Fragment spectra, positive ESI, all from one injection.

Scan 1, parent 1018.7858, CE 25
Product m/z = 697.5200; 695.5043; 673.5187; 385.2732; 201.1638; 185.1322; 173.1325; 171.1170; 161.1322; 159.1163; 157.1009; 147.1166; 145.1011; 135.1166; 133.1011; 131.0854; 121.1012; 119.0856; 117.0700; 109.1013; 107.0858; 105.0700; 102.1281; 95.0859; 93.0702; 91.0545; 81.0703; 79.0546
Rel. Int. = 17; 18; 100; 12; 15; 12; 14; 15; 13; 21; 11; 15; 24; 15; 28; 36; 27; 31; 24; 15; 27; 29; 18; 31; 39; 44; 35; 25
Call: C67H104NO6+; most likely C67H100O6 as [M+NH4]+. No structure assigned. tR 918 s.
Peak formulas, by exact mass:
- 697.5200 C47H69O4+
- 695.5043 C47H67O4+
- 673.5187 C45H69O4+
- 385.2732 C25H37O3+
- 201.1638 C15H21+
- 185.1322 C14H17+
- 173.1325 C13H17+
- 171.1170 C13H15+
- 161.1322 C12H17+
- 159.1163 C12H15+
- 157.1009 C12H13+
- 147.1166 C11H15+
- 145.1011 C11H13+
- 135.1166 C10H15+
- 133.1011 C10H13+
- 131.0854 C10H11+
- 121.1012 C9H13+
- 119.0856 C9H11+
- 117.0700 C9H9+
- 109.1013 C8H13+
- 107.0858 C8H11+
- 105.0700 C8H9+
- 95.0859 C7H11+
- 93.0702 C7H9+
- 91.0545 C7H7+
- 81.0703 C6H9+
- 79.0546 C6H7+

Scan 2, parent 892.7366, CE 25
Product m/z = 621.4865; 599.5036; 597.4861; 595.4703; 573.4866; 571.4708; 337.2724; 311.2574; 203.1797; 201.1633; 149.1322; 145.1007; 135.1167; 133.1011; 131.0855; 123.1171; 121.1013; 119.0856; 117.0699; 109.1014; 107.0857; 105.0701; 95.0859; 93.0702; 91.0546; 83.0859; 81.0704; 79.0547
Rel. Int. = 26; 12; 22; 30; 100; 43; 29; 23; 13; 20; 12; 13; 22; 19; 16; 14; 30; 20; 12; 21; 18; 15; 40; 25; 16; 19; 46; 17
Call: Ion formula C55H99NNaO6+; adduct and structure open. Another ion of the same compound would help confirm this. tR 919 s.
Peak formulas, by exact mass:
- 621.4865 C39H66NaO4+
- 597.4861 C37H66NaO4+
- 595.4703 C37H64NaO4+
- 337.2724 C19H38NaO3+
- 203.1797 C15H23+
- 201.1633 C15H21+
- 149.1322 C11H17+
- 145.1007 C11H13+
- 135.1167 C10H15+
- 133.1011 C10H13+
- 131.0855 C10H11+
- 123.1171 C9H15+
- 121.1013 C9H13+
- 119.0856 C9H11+
- 117.0699 C9H9+
- 109.1014 C8H13+
- 107.0857 C8H11+
- 105.0701 C8H9+
- 95.0859 C7H11+
- 93.0702 C7H9+
- 91.0546 C7H7+
- 83.0859 C6H11+
- 81.0704 C6H9+
- 79.0547 C6H7+

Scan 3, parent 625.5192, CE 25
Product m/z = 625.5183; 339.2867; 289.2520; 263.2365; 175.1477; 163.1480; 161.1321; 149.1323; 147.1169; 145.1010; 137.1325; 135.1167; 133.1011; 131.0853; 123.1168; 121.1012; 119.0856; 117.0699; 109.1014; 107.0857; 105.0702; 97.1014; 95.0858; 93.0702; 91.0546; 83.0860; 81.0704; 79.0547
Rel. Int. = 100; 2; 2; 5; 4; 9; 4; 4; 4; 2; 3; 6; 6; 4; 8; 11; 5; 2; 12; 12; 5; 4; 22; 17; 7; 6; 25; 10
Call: Ion formula C41H69O4+; adduct and structure open. Likely class: Glycerolipids. tR 917 s.
Peak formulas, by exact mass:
- 625.5183 C41H69O4+ precursor
- 289.2520 C20H33O+
- 263.2365 C18H31O+
- 175.1477 C13H19+
- 163.1480 C12H19+
- 161.1321 C12H17+
- 149.1323 C11H17+
- 147.1169 C11H15+
- 145.1010 C11H13+
- 137.1325 C10H17+
- 135.1167 C10H15+
- 133.1011 C10H13+
- 131.0853 C10H11+
- 123.1168 C9H15+
- 121.1012 C9H13+
- 119.0856 C9H11+
- 117.0699 C9H9+
- 109.1014 C8H13+
- 107.0857 C8H11+
- 105.0702 C8H9+
- 97.1014 C7H13+
- 95.0858 C7H11+
- 93.0702 C7H9+
- 91.0546 C7H7+
- 83.0860 C6H11+
- 81.0704 C6H9+
- 79.0547 C6H7+

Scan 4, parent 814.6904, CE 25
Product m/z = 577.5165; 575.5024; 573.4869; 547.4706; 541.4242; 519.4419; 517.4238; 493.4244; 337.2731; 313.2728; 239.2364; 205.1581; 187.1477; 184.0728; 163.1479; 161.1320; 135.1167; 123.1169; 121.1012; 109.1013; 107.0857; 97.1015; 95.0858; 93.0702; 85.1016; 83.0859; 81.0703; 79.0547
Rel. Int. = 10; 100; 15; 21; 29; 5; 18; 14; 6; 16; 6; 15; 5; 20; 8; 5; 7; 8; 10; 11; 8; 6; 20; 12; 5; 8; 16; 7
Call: [M+NH4]+ of TG 48:5, C51H88O6 (rule-based lipid annotation). Only the total of carbons and double bonds is known. tR 917 s.
Peak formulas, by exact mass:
- 575.5024 C37H67O4+
- 573.4869 C37H65O4+
- 541.4242 C35H57O4+
- 519.4419 C33H59O4+
- 517.4238 C33H57O4+
- 493.4244 C31H57O4+
- 337.2731 C21H37O3+
- 239.2364 C16H31O+
- 187.1477 C14H19+
- 163.1479 C12H19+
- 161.1320 C12H17+
- 135.1167 C10H15+
- 123.1169 C9H15+
- 121.1012 C9H13+
- 109.1013 C8H13+
- 107.0857 C8H11+
- 97.1015 C7H13+
- 95.0858 C7H11+
- 93.0702 C7H9+
- 85.1016 C6H13+
- 83.0859 C6H11+
- 81.0703 C6H9+
- 79.0547 C6H7+

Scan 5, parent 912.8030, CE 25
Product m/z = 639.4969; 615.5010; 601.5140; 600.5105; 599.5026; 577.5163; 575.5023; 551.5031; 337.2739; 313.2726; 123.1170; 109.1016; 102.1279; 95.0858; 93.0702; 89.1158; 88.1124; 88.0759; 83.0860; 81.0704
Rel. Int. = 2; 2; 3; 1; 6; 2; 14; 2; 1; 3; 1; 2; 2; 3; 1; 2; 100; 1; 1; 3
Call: Unassigned. tR 920 s.

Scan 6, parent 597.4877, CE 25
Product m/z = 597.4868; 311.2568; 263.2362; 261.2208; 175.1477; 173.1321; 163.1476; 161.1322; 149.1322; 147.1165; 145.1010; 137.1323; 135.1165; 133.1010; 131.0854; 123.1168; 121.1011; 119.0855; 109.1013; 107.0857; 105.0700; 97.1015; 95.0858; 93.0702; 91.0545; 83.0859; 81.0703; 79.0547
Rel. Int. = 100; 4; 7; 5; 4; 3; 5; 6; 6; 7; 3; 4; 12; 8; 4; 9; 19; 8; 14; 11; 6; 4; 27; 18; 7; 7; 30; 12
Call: Ion formula C39H65O4+; adduct and structure open. Likely class: Glycerolipids. tR 919 s.
Peak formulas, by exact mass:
- 597.4868 C39H65O4+ precursor
- 261.2208 C18H29O+
- 175.1477 C13H19+
- 173.1321 C13H17+
- 163.1476 C12H19+
- 161.1322 C12H17+
- 149.1322 C11H17+
- 147.1165 C11H15+
- 145.1010 C11H13+
- 137.1323 C10H17+
- 135.1165 C10H15+
- 133.1010 C10H13+
- 131.0854 C10H11+
- 123.1168 C9H15+
- 121.1011 C9H13+
- 119.0855 C9H11+
- 109.1013 C8H13+
- 107.0857 C8H11+
- 105.0700 C8H9+
- 97.1015 C7H13+
- 95.0858 C7H11+
- 93.0702 C7H9+
- 91.0545 C7H7+
- 83.0859 C6H11+
- 81.0703 C6H9+
- 79.0547 C6H7+

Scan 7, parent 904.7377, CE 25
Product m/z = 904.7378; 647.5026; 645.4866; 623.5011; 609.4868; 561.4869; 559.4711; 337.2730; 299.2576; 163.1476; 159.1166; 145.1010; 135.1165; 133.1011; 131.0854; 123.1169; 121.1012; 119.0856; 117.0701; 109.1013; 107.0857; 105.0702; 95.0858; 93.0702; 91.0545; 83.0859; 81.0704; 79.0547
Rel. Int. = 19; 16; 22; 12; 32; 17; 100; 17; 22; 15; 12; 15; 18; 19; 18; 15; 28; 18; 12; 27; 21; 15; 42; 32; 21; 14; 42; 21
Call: Lipid: TG 55:9 (C58H94O6, [M+NH4]+). tR 920 s.
Peak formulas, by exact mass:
- 904.7378 C58H98NO6+ precursor
- 647.5026 C43H67O4+
- 645.4866 C43H65O4+
- 609.4868 C40H65O4+
- 561.4869 C36H65O4+
- 559.4711 C36H63O4+
- 337.2730 C21H37O3+
- 299.2576 C18H35O3+
- 163.1476 C12H19+
- 159.1166 C12H15+
- 145.1010 C11H13+
- 135.1165 C10H15+
- 133.1011 C10H13+
- 131.0854 C10H11+
- 123.1169 C9H15+
- 121.1012 C9H13+
- 119.0856 C9H11+
- 117.0701 C9H9+
- 109.1013 C8H13+
- 107.0857 C8H11+
- 105.0702 C8H9+
- 95.0858 C7H11+
- 93.0702 C7H9+
- 91.0545 C7H7+
- 83.0859 C6H11+
- 81.0704 C6H9+
- 79.0547 C6H7+

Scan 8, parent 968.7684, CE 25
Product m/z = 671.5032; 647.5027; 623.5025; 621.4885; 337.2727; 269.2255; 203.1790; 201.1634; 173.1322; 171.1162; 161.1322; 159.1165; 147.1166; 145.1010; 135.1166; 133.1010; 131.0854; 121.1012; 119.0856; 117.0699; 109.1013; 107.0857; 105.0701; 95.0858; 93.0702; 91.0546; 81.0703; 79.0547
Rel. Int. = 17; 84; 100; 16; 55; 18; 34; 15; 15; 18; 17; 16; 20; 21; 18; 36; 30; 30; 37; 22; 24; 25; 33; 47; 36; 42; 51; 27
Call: C63H102NO6+; most likely C63H98O6 as [M+NH4]+. No structure assigned. Likely class: Glycerolipids. tR 919 s.
Peak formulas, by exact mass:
- 671.5032 C45H67O4+
- 647.5027 C43H67O4+
- 623.5025 C41H67O4+
- 621.4885 C41H65O4+
- 203.1790 C15H23+
- 201.1634 C15H21+
- 173.1322 C13H17+
- 171.1162 C13H15+
- 161.1322 C12H17+
- 159.1165 C12H15+
- 147.1166 C11H15+
- 145.1010 C11H13+
- 135.1166 C10H15+
- 133.1010 C10H13+
- 131.0854 C10H11+
- 121.1012 C9H13+
- 119.0856 C9H11+
- 117.0699 C9H9+
- 109.1013 C8H13+
- 107.0857 C8H11+
- 105.0701 C8H9+
- 95.0858 C7H11+
- 93.0702 C7H9+
- 91.0546 C7H7+
- 81.0703 C6H9+
- 79.0547 C6H7+

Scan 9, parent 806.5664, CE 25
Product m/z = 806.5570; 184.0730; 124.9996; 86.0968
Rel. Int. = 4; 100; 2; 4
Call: Lipid PC 38:6 (C46H80NO8P, [M+H]+); chains and positions are not fixed. tR 921 s.
Peak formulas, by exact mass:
- 184.0730 C5H15NO4P+
- 86.0968 C5H12N+

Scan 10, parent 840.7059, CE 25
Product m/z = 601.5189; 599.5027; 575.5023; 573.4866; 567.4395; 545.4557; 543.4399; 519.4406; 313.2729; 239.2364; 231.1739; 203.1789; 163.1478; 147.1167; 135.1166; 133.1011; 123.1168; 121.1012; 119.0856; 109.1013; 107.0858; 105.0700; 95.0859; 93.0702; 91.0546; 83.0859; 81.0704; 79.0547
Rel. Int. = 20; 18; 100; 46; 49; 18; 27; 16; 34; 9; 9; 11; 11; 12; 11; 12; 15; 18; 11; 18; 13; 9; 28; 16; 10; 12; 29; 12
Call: Level 3: TG 50:6 | C53H90O6 | [M+NH4]+. tR 917 s.
Peak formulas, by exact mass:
- 601.5189 C39H69O4+
- 599.5027 C39H67O4+
- 575.5023 C37H67O4+
- 573.4866 C37H65O4+
- 567.4395 C37H59O4+
- 545.4557 C35H61O4+
- 543.4399 C35H59O4+
- 519.4406 C33H59O4+
- 313.2729 C19H37O3+
- 239.2364 C16H31O+
- 231.1739 C16H23O+
- 203.1789 C15H23+
- 163.1478 C12H19+
- 147.1167 C11H15+
- 135.1166 C10H15+
- 133.1011 C10H13+
- 123.1168 C9H15+
- 121.1012 C9H13+
- 119.0856 C9H11+
- 109.1013 C8H13+
- 107.0858 C8H11+
- 105.0700 C8H9+
- 95.0859 C7H11+
- 93.0702 C7H9+
- 91.0546 C7H7+
- 83.0859 C6H11+
- 81.0704 C6H9+
- 79.0547 C6H7+

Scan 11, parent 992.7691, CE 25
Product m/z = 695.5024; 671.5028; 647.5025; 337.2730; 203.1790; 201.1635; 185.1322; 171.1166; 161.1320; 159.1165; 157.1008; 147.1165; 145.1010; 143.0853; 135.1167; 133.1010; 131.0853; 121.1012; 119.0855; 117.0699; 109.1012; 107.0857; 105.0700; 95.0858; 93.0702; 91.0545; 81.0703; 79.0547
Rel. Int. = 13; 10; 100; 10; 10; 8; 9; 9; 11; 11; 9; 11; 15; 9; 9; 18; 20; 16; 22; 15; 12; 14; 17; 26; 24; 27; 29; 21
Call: C65H102NO6+; most likely C65H98O6 as [M+NH4]+. No structure assigned. tR 918 s.
Peak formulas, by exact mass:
- 695.5024 C47H67O4+
- 671.5028 C45H67O4+
- 647.5025 C43H67O4+
- 337.2730 C21H37O3+
- 203.1790 C15H23+
- 201.1635 C15H21+
- 185.1322 C14H17+
- 171.1166 C13H15+
- 161.1320 C12H17+
- 159.1165 C12H15+
- 157.1008 C12H13+
- 147.1165 C11H15+
- 145.1010 C11H13+
- 143.0853 C11H11+
- 135.1167 C10H15+
- 133.1010 C10H13+
- 131.0853 C10H11+
- 121.1012 C9H13+
- 119.0855 C9H11+
- 117.0699 C9H9+
- 109.1012 C8H13+
- 107.0857 C8H11+
- 105.0700 C8H9+
- 95.0858 C7H11+
- 93.0702 C7H9+
- 91.0545 C7H7+
- 81.0703 C6H9+
- 79.0547 C6H7+

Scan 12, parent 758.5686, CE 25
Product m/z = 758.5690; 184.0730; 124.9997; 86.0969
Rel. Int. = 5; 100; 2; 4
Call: Lipid PC 34:2 (C42H80NO8P, [M+H]+); chains and positions are not fixed. tR 918 s.
Peak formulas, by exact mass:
- 758.5690 C42H81NO8P+ precursor
- 184.0730 C5H15NO4P+

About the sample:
Organism: Mus musculus
MS platform: Thermo Q Exactive Plus Orbitrap
Genotype: wild type
Treatment: 24 h fasting, no NAC
Material: liver
Method: positive mode, reversed phase C18
Study: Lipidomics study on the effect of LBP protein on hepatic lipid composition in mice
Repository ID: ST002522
